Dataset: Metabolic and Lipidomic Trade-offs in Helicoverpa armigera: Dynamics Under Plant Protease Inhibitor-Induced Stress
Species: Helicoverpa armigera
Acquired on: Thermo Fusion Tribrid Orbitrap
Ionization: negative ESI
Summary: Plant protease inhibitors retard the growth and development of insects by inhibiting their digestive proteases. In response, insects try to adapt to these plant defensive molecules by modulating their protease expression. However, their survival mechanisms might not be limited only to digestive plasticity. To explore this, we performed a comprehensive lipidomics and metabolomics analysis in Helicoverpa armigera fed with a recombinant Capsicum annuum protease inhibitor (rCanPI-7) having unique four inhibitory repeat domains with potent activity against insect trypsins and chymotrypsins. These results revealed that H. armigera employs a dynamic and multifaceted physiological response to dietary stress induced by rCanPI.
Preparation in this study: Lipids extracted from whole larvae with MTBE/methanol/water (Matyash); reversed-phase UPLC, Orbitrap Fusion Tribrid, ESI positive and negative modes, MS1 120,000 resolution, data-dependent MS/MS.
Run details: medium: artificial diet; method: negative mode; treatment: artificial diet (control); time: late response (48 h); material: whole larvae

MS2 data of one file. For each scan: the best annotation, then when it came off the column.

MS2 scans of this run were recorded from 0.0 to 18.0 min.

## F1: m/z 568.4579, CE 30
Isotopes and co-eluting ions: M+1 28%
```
#1 531.0466 (0.068)
#2 522.4525 (1.000) "C32H60NO4- (loss of CH2O2)"
#3 492.4433 (0.299) "C31H58NO3- (loss of C2H4O3)"
#4 401.8037 (0.066)
#5 324.2894 (0.099) "C20H38NO2-"
#6 312.2272 (0.078)
#7 298.2750 (0.325) "C18H36NO2-"
#8 253.2530 (0.098) "C17H33O-"
#9 222.0700 (0.054)
#10 210.1861 (0.094) "C13H24NO-"
#11 205.1593 (0.135) "C14H21O-"
#12 161.1447 (0.069)
#13 152.9737 (0.061)
#14 141.9778 (0.057) "C4NO5-"
```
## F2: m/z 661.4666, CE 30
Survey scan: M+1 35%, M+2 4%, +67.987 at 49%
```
#1 615.4607 (0.156) "C36H64NaO6- (loss of CH2O2)"
#2 593.4803 (0.075) "C36H65O6- (loss of CHNaO2)"
#3 351.2160 (0.039)
#4 337.2856 (0.040)
#5 333.2041 (0.158) "C18H30NaO4-"
#6 315.1950 (0.066)
#7 311.2227 (1.000) "C18H31O4-"
#8 293.2121 (0.074) "C18H29O3-"
#9 281.2487 (0.424) "C18H33O2-"
#10 279.2328 (0.050) "C18H31O2-"
#11 254.9064 (0.031)
#12 233.1157 (0.353) "C12H18NaO3-"
#13 219.1001 (0.095) "C11H16NaO3-"
#14 211.1333 (0.063) "C12H19O3-"
#15 207.1001 (0.067) "C10H16NaO3-"
#16 193.0844 (0.082) "C9H14NaO3-"
#17 171.1021 (0.071) "C9H15O3-"
#18 151.0230 (0.028)
#19 145.0614 (0.042)
#20 127.0512 (0.061)
```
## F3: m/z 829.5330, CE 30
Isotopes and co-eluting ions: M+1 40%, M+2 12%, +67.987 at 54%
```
#1 775.8126 (0.045)
#2 752.2592 (0.046)
#3 701.5246 (0.303)
#4 686.6810 (0.047)
#5 520.4449 (0.047)
#6 433.4014 (0.050)
#7 280.0444 (0.048)
#8 279.2337 (0.143) "C18H31O2-"
#9 262.1453 (0.047) "C15H20NO3-"
#10 168.0431 (0.058)
#11 112.9855 (1.000) "C2H2NaO4-"
```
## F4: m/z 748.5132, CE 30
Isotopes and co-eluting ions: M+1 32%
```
#1 688.4925 (0.128) "C37H71NO8P- (loss of C2H4O2)"
#2 661.7258 (0.089)
#3 653.3540 (0.079)
#4 638.7662 (0.082)
#5 618.9127 (0.085)
#6 580.8444 (0.092)
#7 517.4263 (0.089) "C33H57O4-"
#8 387.4417 (0.094)
#9 382.4297 (0.080)
#10 366.3138 (0.079) "C19H45NO3P-"
#11 354.9456 (0.078)
#12 317.0874 (0.087)
#13 281.2497 (0.966) "C18H33O2-"
#14 280.2366 (0.230)
#15 279.2331 (0.219) "C18H31O2-"
#16 255.2327 (0.166) "C16H31O2-"
#17 253.2174 (1.000) "C16H29O2-"
#18 237.2854 (0.085)
#19 227.2016 (0.613) "C14H27O2-"
#20 225.1860 (0.161) "C14H25O2-"
#21 199.1704 (0.629) "C12H23O2-"
#22 108.9902 (0.081)
```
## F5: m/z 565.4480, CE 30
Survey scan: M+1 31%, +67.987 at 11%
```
#1 405.4368 (0.113)
#2 373.7111 (0.090)
#3 327.2179 (0.143) "C18H31O5-"
#4 309.2072 (0.782) "C18H29O4-"
#5 291.1967 (1.000) "C18H27O3-"
#6 283.1915 (0.235) "C16H27O4-"
#7 281.2477 (0.092) "C18H33O2-"
#8 255.2328 (0.608) "C16H31O2-"
#9 250.7892 (0.085)
#10 219.0387 (0.089)
#11 211.1330 (0.080) "C12H19O3-"
#12 207.1449 (0.092)
#13 171.1022 (0.146) "C9H15O3-"
#14 83.0598 (0.087)
#15 80.9449 (0.084)
```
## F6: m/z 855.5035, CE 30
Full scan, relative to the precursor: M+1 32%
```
#1 855.5024 (0.636) "C45H76O13P- (precursor)"
#2 508.7624 (0.243)
#3 391.2242 (0.298) "C19H36O6P-"
#4 301.2163 (0.331) "C20H29O2-"
#5 291.1779 (0.215)
#6 255.2330 (0.736) "C16H31O2-"
#7 241.0119 (0.486) "C6H10O8P-"
#8 148.8601 (0.292)
#9 148.8482 (0.535)
#10 148.8423 (0.497)
#11 148.8369 (0.632)
#12 148.8297 (1.000)
#13 148.8241 (0.417)
#14 148.8182 (0.268)
#15 148.8125 (0.318)
#16 146.1892 (0.252)
```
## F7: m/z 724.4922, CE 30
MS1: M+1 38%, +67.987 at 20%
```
#1 623.9788 (0.071)
#2 333.2445 (0.060) "C21H33O3-"
#3 326.1866 (0.060)
#4 291.7252 (0.059)
#5 279.2327 (0.738) "C18H31O2-"
#6 277.2177 (0.299) "C18H29O2-"
#7 267.2331 (0.150) "C17H31O2-"
#8 265.2175 (1.000) "C17H29O2-"
#9 263.2016 (0.109) "C17H27O2-"
#10 249.0582 (0.060)
#11 220.1065 (0.063)
#12 107.9932 (0.060) "CH2NO5-"
```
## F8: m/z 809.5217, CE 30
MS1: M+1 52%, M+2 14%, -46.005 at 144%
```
#1 809.5172 (0.666) "C41H78O13P- (precursor)"
#2 526.1343 (0.151)
#3 409.4742 (0.204)
#4 391.2259 (0.237)
#5 284.2682 (0.282)
#6 283.2639 (0.489) "C18H35O2-"
#7 281.2390 (0.506)
#8 280.2367 (1.000)
#9 279.2331 (0.674) "C18H31O2-"
#10 277.2184 (0.242) "C18H29O2-"
#11 255.2333 (0.651) "C16H31O2-"
#12 241.0118 (0.396) "C6H10O8P-"
#13 152.9954 (0.221) "C3H6O5P-"
#14 149.8225 (0.154)
#15 116.0992 (0.146)
```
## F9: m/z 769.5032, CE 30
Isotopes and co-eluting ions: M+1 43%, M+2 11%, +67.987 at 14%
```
#1 769.5019 (0.057) "C42H74O10P- (precursor)"
#2 507.2715 (0.026)
#3 279.2329 (1.000) "C18H31O2-"
#4 152.9956 (0.041) "C3H6O5P-"
```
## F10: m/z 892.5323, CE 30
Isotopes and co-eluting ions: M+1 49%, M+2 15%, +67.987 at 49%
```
#1 883.0264 (0.024)
#2 709.0391 (0.020)
#3 632.2111 (0.026)
#4 610.0215 (0.024)
#5 321.8452 (0.021)
#6 291.2477 (0.021)
#7 279.2333 (0.042) "C18H31O2-"
#8 277.2163 (0.036)
#9 221.8052 (0.024)
#10 112.9855 (1.000) "C2H2NaO4-"
```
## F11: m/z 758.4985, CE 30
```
#1 712.5367 (0.223)
#2 690.5505 (0.074)
#3 671.4662 (0.161) "C37H68O8P- (loss of C3H5NO2)"
#4 550.4844 (0.320) "C34H64NO4-"
#5 532.4744 (0.501) "C34H62NO3-"
#6 417.2418 (0.072) "C21H38O6P-"
#7 415.2262 (0.095)
#8 409.2363 (0.235)
#9 391.2263 (0.342)
#10 350.3059 (0.072) "C22H40NO2-"
#11 295.2282 (0.202) "C18H31O3-"
#12 283.2641 (0.120) "C18H35O2-"
#13 281.2491 (0.338) "C18H33O2-"
#14 280.2361 (0.061)
#15 279.2329 (0.529) "C18H31O2-"
#16 278.2123 (0.121) "C17H28NO2-"
#17 277.2186 (0.062) "C18H29O2-"
#18 255.2330 (1.000) "C16H31O2-"
#19 253.2171 (0.106) "C16H29O2-"
#20 250.1812 (0.098) "C15H24NO2-"
#21 179.0560 (0.101) "C6H11O6-"
#22 152.9957 (0.563) "C3H6O5P-"
#23 119.0349 (0.265) "C4H7O4-"
#24 113.0240 (0.150) "C5H5O3-"
#25 111.0325 (0.068)
#26 101.0242 (0.255) "C4H5O3-"
#27 89.0243 (0.359) "C3H5O3-"
#28 78.9587 (0.111) "O3P-"
```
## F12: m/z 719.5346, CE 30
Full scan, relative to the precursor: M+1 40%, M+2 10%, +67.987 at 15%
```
#1 659.5137 (1.000) "C36H72N2O6P- (loss of C2H4O2)"
#2 253.2173 (0.035)
#3 168.0430 (0.210) "C4H11NO4P-"
#4 78.9589 (0.031)
```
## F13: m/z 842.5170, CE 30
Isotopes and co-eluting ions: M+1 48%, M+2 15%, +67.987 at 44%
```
#1 759.8848 (0.042)
#2 742.3484 (0.040)
#3 591.9767 (0.044)
#4 483.9809 (0.050)
#5 334.1835 (0.036)
#6 296.9280 (0.043)
#7 279.2334 (0.072) "C18H31O2-"
#8 267.7868 (0.043)
#9 265.3010 (0.044)
#10 251.8770 (0.045)
#11 240.0383 (0.040)
#12 239.9229 (0.039)
#13 227.2020 (0.040) "C14H27O2-"
#14 196.0275 (0.039)
#15 177.0762 (0.043) "C7H13O5-"
#16 112.9854 (1.000) "C2H2NaO4-"
#17 110.0090 (0.037)
```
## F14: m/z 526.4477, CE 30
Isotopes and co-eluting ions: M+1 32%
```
#1 480.4418 (1.000) "C30H58NO3- (loss of CH2O2)"
#2 468.3269 (0.332)
#3 427.3072 (0.284)
#4 87.0452 (0.271) "C4H7O2-"
```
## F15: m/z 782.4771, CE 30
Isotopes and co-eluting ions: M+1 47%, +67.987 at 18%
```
#1 498.2629 (0.095) "C25H41NO7P-"
#2 409.4974 (0.077)
#3 301.2172 (1.000) "C20H29O2-"
#4 257.2276 (0.514) "C19H29-"
#5 238.9321 (0.087)
#6 203.1805 (0.078) "C15H23-"
#7 189.7825 (0.070)
#8 188.8025 (0.073)
#9 140.0113 (0.077) "C2H7NO4P-"
#10 95.0307 (0.060)
#11 75.0123 (0.055)
```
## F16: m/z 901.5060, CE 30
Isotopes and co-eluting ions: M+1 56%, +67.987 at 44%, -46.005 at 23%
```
#1 833.5187 (1.000)
#2 577.2787 (0.051)
#3 553.2784 (0.179)
#4 497.9288 (0.041)
#5 405.9652 (0.039)
#6 391.2252 (0.217)
#7 324.2779 (0.036)
#8 297.0390 (0.065)
#9 279.2333 (0.349) "C18H31O2-"
#10 277.7544 (0.032)
#11 255.2330 (0.363) "C16H31O2-"
#12 241.0119 (0.278)
#13 223.0015 (0.084)
#14 220.7754 (0.037)
#15 172.8453 (0.036)
#16 170.1845 (0.036)
#17 152.9958 (0.084)
#18 103.8478 (0.035)
#19 89.1170 (0.034)
```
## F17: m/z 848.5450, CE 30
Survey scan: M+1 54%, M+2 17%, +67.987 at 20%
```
#1 504.3100 (0.069) "C25H47NO7P-"
#2 453.4490 (0.045) "C33H57-"
#3 433.9725 (0.051)
#4 409.6835 (0.058)
#5 406.2453 (0.052)
#6 329.0417 (0.055)
#7 322.9538 (0.048)
#8 301.2173 (0.652) "C20H29O2-"
#9 294.9558 (0.049)
#10 281.2485 (0.089) "C18H33O2-"
#11 279.9783 (0.055)
#12 279.2331 (1.000) "C18H31O2-"
#13 257.2275 (0.117) "C19H29-"
#14 239.2878 (0.047)
#15 177.0959 (0.046)
#16 140.8823 (0.051)
#17 137.1011 (0.047)
#18 91.0690 (0.045)
```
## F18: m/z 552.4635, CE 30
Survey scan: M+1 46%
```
#1 529.3563 (0.210)
#2 506.4574 (1.000) "C32H60NO3- (loss of CH2O2)"
#3 421.3331 (0.193) "C26H45O4-"
#4 334.7774 (0.162)
#5 304.2650 (0.252) "C20H34NO-"
#6 192.8051 (0.156)
```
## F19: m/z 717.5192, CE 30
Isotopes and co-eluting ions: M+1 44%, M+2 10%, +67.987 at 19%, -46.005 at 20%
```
#1 657.4983 (1.000) "C36H70N2O6P- (loss of C2H4O2)"
#2 168.0431 (0.257) "C4H11NO4P-"
#3 78.9589 (0.040) "O3P-"
```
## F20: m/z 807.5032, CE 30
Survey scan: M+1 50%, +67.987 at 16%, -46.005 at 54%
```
#1 807.5032 (1.000) "C41H76O13P- (precursor)"
#2 702.7531 (0.113)
#3 691.6262 (0.112)
#4 591.5686 (0.107)
#5 553.2805 (0.159) "C25H46O11P-"
#6 545.1525 (0.106)
#7 505.3058 (0.109)
#8 408.2950 (0.119)
#9 391.2252 (0.249) "C19H36O6P-"
#10 345.2114 (0.086)
#11 297.0381 (0.108) "C9H14O9P-"
#12 281.2486 (0.164) "C18H33O2-"
#13 255.2326 (0.615) "C16H31O2-"
#14 253.2173 (0.590) "C16H29O2-"
#15 241.0121 (0.487) "C6H10O8P-"
#16 223.0008 (0.121) "C6H8O7P-"
#17 161.1711 (0.097)
#18 160.9149 (0.091)
#19 152.9954 (0.127) "C3H6O5P-"
#20 132.9886 (0.091)
#21 108.8737 (0.095)
#22 79.9276 (0.105)
```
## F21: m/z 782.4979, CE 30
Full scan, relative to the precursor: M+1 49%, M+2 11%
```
#1 776.6463 (0.029)
#2 773.5005 (0.026)
#3 695.4667 (0.044) "C39H68O8P- (loss of C3H5NO2)"
#4 648.9126 (0.028)
#5 609.4915 (0.025)
#6 602.7752 (0.029)
#7 577.9688 (0.025)
#8 482.3613 (0.026)
#9 433.2363 (0.157) "C21H38O7P-"
#10 415.2250 (0.260) "C21H36O6P-"
#11 383.8956 (0.025)
#12 329.7333 (0.033)
#13 320.0211 (0.032)
#14 305.1110 (0.025)
#15 281.2478 (0.038)
#16 279.2330 (1.000) "C18H31O2-"
#17 253.1723 (0.025)
#18 250.7855 (0.023)
#19 238.9315 (0.035)
#20 171.0899 (0.025)
#21 152.9957 (0.210) "C3H6O5P-"
#22 143.8349 (0.023)
#23 135.0672 (0.031)
#24 124.9589 (0.025)
#25 124.9537 (0.023)
#26 100.9331 (0.065)
#27 99.9423 (0.024)
#28 78.9586 (0.074) "O3P-"
```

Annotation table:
F1 (568.4579): Ion formula C33H62NO6-; adduct and structure open. Class: Fatty Acyls. It comes off at 10.0 min.
F2 (661.4666): Ion formula C37H66NaO8-; adduct and structure open. Another ion of the same compound would help confirm this. It comes off at 9.2 min.
F3 (829.5330): Ion formula C41H79N2NaO11P-; adduct and structure open. Another ion of the same compound would help confirm this. It comes off at 10.2 min.
F4 (748.5132): Level 3: PC 30:1 | C38H74NO8P | [M+HCOO]-. Only the total of carbons and double bonds is known. It comes off at 10.1 min.
F5 (565.4480): Ion formula C34H61O6-; adduct and structure open. Class: Fatty Acyls. It comes off at 8.7 min.
F6 (855.5035): Lipid: PI 16:0_20:5 (C45H77O13P, [M-H]-). It comes off at 9.3 min.
F7 (724.4922): C40H71NO8P-; most likely C40H72NO8P as [M-H]-. No structure assigned. It comes off at 10.1 min.
F8 (809.5217): Level 3: PI 16:0_16:0 | C41H79O13P | [M-H]-. The spectrum gives chain length, not branching or attachment site. It comes off at 10.5 min.
F9 (769.5032): C42H74O10P-; most likely C42H75O10P as [M-H]-. No structure assigned. Class: Glycerophospholipids. It comes off at 9.6 min.
F10 (892.5323): Ion formula C46H80NNaO12P-; adduct and structure open. Another ion of the same compound would help confirm this. It comes off at 9.9 min.
F11 (758.4985): Ion formula C40H73NO10P-; adduct and structure open. Class: Glycerophospholipids. It comes off at 10.2 min.
F12 (719.5346): Fragments are those of a sphingomyelin. Mass fits SM 32:1;O2, C37H75N2O6P, as [M+HCOO]-. It comes off at 10.1 min.
F13 (842.5170): Ion formula C42H78NNaO12P-; adduct and structure open. Another ion of the same compound would help confirm this. It comes off at 10.3 min.
F14 (526.4477): Ion formula C31H60NO5-; adduct and structure open. It comes off at 9.9 min.
F15 (782.4771): PE 20:5_20:5, C45H70NO8P, [M-H]-; phosphatidylethanolamine by its class-specific fragments. Chain lengths come from the fragments; sn-positions and double-bond positions are open. It comes off at 8.9 min.
F16 (901.5060): Ion formula C44H79NaO15P-; adduct and structure open. Another ion of the same compound would help confirm this. It comes off at 9.9 min.
F17 (848.5450): C47H79NO10P-; most likely C46H78NO8P as [M+HCOO]-. No structure assigned. Class: Glycerophospholipids. It comes off at 9.7 min.
F18 (552.4635): Ion formula C33H62NO5-; adduct and structure open. It comes off at 9.6 min.
F19 (717.5192): Ion formula C38H74N2O8P-; adduct and structure open. It comes off at 9.5 min.
F20 (807.5032): phosphatidylinositol; PI 16:0_16:1; C41H77O13P; [M-H]-. It comes off at 9.7 min.
F21 (782.4979): C42H73NO10P-; most likely C42H74NO10P as [M-H]-. No structure assigned. Class: Glycerophospholipids. It comes off at 9.5 min.
